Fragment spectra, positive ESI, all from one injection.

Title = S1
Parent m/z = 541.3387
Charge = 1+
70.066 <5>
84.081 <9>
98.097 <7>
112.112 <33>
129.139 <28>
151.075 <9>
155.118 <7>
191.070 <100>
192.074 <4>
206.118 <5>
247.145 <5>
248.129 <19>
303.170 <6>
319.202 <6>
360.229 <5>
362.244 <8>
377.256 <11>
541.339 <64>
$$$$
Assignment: Likely formula C30H44N4O5 ([M+H]+, ion C30H45N4O5+). Confidence 0.90. RT = 2.5 min.
Assigned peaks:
  70.066: C4H8N+
  84.081: C5H10N+
  98.097: C6H12N+
  112.112: C7H14N+
  129.139: C7H17N2+
  151.075: C9H11O2+
  155.118: C8H15N2O+
  191.070: C11H11O3+
  206.118: C12H16NO2+
  247.145: C14H19N2O2+
  248.129: C14H18NO3+
  303.170: C17H23N2O3+
  319.202: C18H27N2O3+
  360.229: C20H30N3O3+ loss of C10H15NO2
  362.244: C20H32N3O3+ loss of C10H13NO2
  377.256: C20H33N4O3+ loss of C10H12O2
  541.339: precursor

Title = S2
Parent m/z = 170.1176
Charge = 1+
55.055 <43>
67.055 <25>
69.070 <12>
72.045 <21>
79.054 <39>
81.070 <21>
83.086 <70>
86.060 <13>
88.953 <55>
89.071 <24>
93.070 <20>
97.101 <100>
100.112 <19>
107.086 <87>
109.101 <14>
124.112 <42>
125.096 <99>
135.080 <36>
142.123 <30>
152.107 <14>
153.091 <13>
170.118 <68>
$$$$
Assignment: Level 3: related to the [M+H-H2O]+ ion of Azelaic acid, O=C(O)CCCCCCCC(=O)O, with +HN -O (-0.9840 Da). Ion formula C9H16NO2+. The formula is firmer than the structure. RT = 2.5 min.
Assigned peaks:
  55.055: C4H7+ loss of C5H9NO2
  67.055: C5H7+ loss of C4H9NO2
  69.070: C5H9+ loss of C4H7NO2
  72.045: C3H6NO+ loss of C6H10O
  79.054: C6H7+ loss of C3H9NO2
  81.070: C6H9+ loss of C3H7NO2
  83.086: C6H11+ loss of C3H5NO2
  93.070: C7H9+ loss of C2H7NO2
  97.101: C7H13+ loss of C2H3NO2
  100.112: C6H14N+ loss of C3H2O2
  107.086: C8H11+ loss of CH5NO2
  124.112: C8H14N+ loss of CH2O2
  125.096: C8H13O+ loss of CH3NO
  135.080: C9H11O+ loss of H2O + NH3
  152.107: C9H14NO+ loss of H2O
  153.091: C9H13O2+ loss of NH3
  170.118: precursor

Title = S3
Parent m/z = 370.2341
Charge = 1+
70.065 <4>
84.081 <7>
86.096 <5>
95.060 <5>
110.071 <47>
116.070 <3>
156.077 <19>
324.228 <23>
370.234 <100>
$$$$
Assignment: Tentative composition C18H32N3O5+. Class: Carboxylic acids and derivatives. Confidence 0.84. RT = 2.5 min.
Assigned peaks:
  70.065: C4H8N+
  84.081: C5H10N+
  86.096: C5H12N+
  95.060: C5H7N2+
  110.071: C5H8N3+
  116.070: C5H10NO2+
  156.077: C6H10N3O2+
  324.228: C17H30N3O3+ loss of CH2O2
  370.234: precursor

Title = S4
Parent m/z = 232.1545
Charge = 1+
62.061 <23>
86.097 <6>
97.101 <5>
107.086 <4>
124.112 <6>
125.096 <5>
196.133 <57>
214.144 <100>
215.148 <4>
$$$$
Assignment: Ion formula C11H22NO4+; adduct and structure open. Class: Hydroxy acids and derivatives. Confidence 1.00. RT = 2.5 min.
Assigned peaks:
  62.061: C2H8NO+ loss of C9H14O3
  86.097: C5H12N+ loss of C6H10O4
  97.101: C7H13+ loss of C4H9NO4
  107.086: C8H11+ loss of C3H11NO4
  124.112: C8H14N+ loss of C3H8O4
  125.096: C8H13O+ loss of C3H9NO3
  196.133: C11H18NO2+ loss of 2 H2O
  214.144: C11H20NO3+ loss of H2O

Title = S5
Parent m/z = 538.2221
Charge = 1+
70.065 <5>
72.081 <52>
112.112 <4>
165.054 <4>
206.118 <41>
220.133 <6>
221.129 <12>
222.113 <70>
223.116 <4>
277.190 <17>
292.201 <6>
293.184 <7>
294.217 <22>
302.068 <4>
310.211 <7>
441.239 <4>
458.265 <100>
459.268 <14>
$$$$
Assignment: Likely formula C25H35N3O8S ([M+H]+, ion C25H36N3O8S+). Confidence 0.94. RT = 2.6 min.
Assigned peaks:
  70.065: C4H8N+
  72.081: C4H10N+
  112.112: C7H14N+
  165.054: C9H9O3+
  206.118: C12H16NO2+
  220.133: C13H18NO2+
  221.129: C12H17N2O2+
  222.113: C12H16NO3+
  277.190: C16H25N2O2+
  294.217: C16H28N3O2+
  302.068: C12H16NO6S+
  310.211: C16H28N3O3+
  441.239: C25H33N2O5+ loss of H3NO3S
  458.265: C25H36N3O5+ loss of SO3

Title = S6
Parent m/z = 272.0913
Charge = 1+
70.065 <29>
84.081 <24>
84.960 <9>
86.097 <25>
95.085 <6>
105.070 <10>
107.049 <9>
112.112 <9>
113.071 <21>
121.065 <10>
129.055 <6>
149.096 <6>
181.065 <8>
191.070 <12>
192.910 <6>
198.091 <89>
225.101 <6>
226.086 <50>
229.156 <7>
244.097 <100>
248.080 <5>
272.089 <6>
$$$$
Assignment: Likely formula C15H13NO4 ([M+H]+, ion C15H14NO4+). Confidence 0.73. RT = 2.6 min.
Assigned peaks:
  70.065: C4H8N+
  105.070: C8H9+ loss of C7H5NO4
  107.049: C7H7O+ loss of C8H7NO3
  121.065: C8H9O+ loss of C7H5NO3
  129.055: C6H9O3+ loss of C9H5NO
  181.065: C13H9O+ loss of C2H5NO3
  191.070: C11H11O3+ loss of C4H3NO
  198.091: C13H12NO+ loss of C2H2O3
  226.086: C14H12NO2+ loss of CH2O2
  244.097: C14H14NO3+ loss of CO
  272.089: precursor

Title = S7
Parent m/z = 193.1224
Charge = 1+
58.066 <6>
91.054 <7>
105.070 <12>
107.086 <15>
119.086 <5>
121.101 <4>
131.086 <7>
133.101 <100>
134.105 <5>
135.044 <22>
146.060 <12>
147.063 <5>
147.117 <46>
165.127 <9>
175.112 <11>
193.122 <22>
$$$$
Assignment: Ion formula C12H17O2+; adduct and structure open. Confidence 1.00. RT = 2.6 min.
Assigned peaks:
  91.054: C7H7+ loss of C5H10O2
  105.070: C8H9+ loss of C4H8O2
  107.086: C8H11+ loss of C4H6O2
  119.086: C9H11+ loss of C3H6O2
  121.101: C9H13+ loss of C3H4O2
  131.086: C10H11+ loss of C2H6O2
  133.101: C10H13+ loss of C2H4O2
  135.044: C8H7O2+ loss of C4H10
  147.117: C11H15+ loss of CH2O2
  165.127: C11H17O+ loss of CO
  175.112: C12H15O+ loss of H2O
  193.122: precursor

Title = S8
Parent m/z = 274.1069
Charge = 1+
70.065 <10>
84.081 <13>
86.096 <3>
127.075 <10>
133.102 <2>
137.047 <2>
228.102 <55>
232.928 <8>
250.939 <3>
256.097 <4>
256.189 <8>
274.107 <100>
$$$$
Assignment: Likely formula C15H15NO4 ([M+H]+, ion C15H16NO4+). Confidence 0.76. RT = 2.6 min.
Assigned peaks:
  70.065: C4H8N+
  84.081: C5H10N+ loss of C10H6O4
  127.075: C7H11O2+ loss of C8H5NO2
  133.102: C10H13+ loss of C5H3NO4
  228.102: C14H14NO2+ loss of CH2O2
  256.097: C15H14NO3+ loss of H2O
  274.107: precursor

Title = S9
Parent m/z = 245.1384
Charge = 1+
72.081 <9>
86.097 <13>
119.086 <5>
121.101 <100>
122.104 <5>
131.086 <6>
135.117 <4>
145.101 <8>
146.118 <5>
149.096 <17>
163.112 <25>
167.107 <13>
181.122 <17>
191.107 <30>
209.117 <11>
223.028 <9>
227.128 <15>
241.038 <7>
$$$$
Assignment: Best formula C12H20O5 as [M+H]+; not identified further. RT = 2.6 min.
Assigned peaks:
  119.086: C9H11+ loss of C3H10O5
  121.101: C9H13+ loss of C3H8O5
  131.086: C10H11+ loss of C2H10O5
  135.117: C10H15+ loss of C2H6O5
  145.101: C11H13+ loss of CH8O5
  149.096: C10H13O+ loss of C2H8O4
  163.112: C11H15O+ loss of CH6O4
  167.107: C10H15O2+ loss of C2H6O3
  181.122: C11H17O2+ loss of CH2O2 + H2O
  191.107: C12H15O2+ loss of 3 H2O
  209.117: C12H17O3+ loss of 2 H2O
  227.128: C12H19O4+ loss of H2O

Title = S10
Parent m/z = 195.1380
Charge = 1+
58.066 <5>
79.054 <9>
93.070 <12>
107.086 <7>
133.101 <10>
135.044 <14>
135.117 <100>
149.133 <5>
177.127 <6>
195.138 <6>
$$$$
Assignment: Ion formula C12H19O2+; adduct and structure open. Confidence 1.00. RT = 2.6 min.
Assigned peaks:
  79.054: C6H7+ loss of C6H12O2
  93.070: C7H9+ loss of C5H10O2
  107.086: C8H11+ loss of C4H8O2
  133.101: C10H13+ loss of C2H6O2
  135.117: C10H15+ loss of C2H4O2
  149.133: C11H17+ loss of CH2O2
  177.127: C12H17O+ loss of H2O
  195.138: precursor

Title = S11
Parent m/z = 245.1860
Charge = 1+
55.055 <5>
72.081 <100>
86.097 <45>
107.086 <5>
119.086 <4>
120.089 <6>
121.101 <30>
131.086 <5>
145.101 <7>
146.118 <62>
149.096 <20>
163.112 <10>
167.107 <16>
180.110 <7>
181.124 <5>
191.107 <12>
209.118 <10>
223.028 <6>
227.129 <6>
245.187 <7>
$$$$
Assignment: Likely formula C12H24N2O3 ([M+H]+, ion C12H25N2O3+). Confidence 0.99. RT = 2.7 min.
Structure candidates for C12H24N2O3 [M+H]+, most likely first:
  COC(=O)C(CC(C)C)NC(=O)C(N)C(C)C (0.11)
  something else (0.89)
Assigned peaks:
  55.055: C4H7+ loss of C8H18N2O3
  72.081: C4H10N+ loss of C8H15NO3
  86.097: C5H12N+ loss of C7H13NO3
  107.086: C8H11+ loss of C4H14N2O3
  119.086: C9H11+ loss of C3H14N2O3
  121.101: C9H13+ loss of C3H12N2O3
  131.086: C10H11+ loss of C2H14N2O3
  145.101: C11H13+ loss of CH12N2O3
  146.118: C7H16NO2+ loss of C5H9NO
  149.096: C10H13O+ loss of C2H12N2O2
  163.112: C11H15O+ loss of CH10N2O2
  167.107: C10H15O2+ loss of C2H10N2O
  245.187: precursor

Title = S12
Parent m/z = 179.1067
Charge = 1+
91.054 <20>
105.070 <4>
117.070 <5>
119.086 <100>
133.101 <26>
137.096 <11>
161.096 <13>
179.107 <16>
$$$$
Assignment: Level 3: related to the [M+H-H2O]+ ion of 3-hydroxy-4,6-nonadienoic acid, CCC=CC=CC(O)CC(=O)O, with +C2H2 (+26.0157 Da). Ion formula C11H15O2+. Likely change: C2H2 more (two carbons and a double bond). The link is tentative. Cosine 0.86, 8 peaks. RT = 2.7 min.
Assigned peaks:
  91.054: C7H7+ loss of C4H8O2
  105.070: C8H9+ loss of C3H6O2
  117.070: C9H9+ loss of C2H6O2
  119.086: C9H11+ loss of C2H4O2
  133.101: C10H13+ loss of CH2O2
  137.096: C9H13O+ loss of C2H2O
  161.096: C11H13O+ loss of H2O
  179.107: precursor
